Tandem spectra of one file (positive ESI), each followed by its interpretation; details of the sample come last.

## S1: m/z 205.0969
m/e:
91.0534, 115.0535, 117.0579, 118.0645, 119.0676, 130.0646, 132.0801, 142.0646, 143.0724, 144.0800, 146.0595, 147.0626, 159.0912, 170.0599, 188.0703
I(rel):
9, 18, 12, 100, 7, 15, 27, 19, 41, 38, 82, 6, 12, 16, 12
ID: Main product ions: 146.0595 C9H8NO+, 144.0800 C10H10N+, 142.0646 C10H8N+, 132.0801 C9H10N+, 118.0645 C8H8N+, 115.0535 C9H7+. Neutral formula C11H12N2O2 ([M+H]+); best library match Tryptophan, SMILES [nH]1cc(CC(N)C(=O)O)c2ccccc12. Stereochemistry is not determined. Retention time: 53 s.

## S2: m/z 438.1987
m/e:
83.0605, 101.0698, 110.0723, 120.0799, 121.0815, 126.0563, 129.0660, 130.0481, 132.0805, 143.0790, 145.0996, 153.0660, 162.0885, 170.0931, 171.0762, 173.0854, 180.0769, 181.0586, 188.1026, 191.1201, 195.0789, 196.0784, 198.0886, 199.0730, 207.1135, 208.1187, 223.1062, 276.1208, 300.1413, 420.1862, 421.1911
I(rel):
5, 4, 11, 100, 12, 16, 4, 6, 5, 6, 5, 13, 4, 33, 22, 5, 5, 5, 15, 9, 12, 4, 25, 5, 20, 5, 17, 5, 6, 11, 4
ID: Main product ions: 420.1862 C19H26N5O6+, 223.1062 C11H15N2O3+, 188.1026 C7H14N3O3+, 171.0762 C7H11N2O3+, 153.0660 C7H9N2O2+, 120.0799 C8H10N+. Likely formula C19H27N5O7 ([M+H]+, ion C19H28N5O7+). Confidence 0.97. Retention time: 56 s.
Ranked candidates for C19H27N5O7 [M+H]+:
  NC(=O)CCC(N)C(=O)NC(CO)C(=O)NC(Cc1ccccc1)C(=O)NCC(=O)O (in silico) 0.21
  something else 0.79

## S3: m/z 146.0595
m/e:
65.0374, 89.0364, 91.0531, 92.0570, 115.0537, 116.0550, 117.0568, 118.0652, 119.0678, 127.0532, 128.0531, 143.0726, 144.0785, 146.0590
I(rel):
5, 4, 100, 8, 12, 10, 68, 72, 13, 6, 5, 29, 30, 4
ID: The ion is C9H8NO+. Possibly formed in the source. Confidence 0.98. Retention time: 53 s.

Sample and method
Species: Acinonyx jubatus
Mass spectrometer: maXis
Preparation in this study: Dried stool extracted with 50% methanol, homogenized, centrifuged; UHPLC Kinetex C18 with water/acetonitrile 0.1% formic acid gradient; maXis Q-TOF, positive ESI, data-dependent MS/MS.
Run details: material: feces; health: healthy
Data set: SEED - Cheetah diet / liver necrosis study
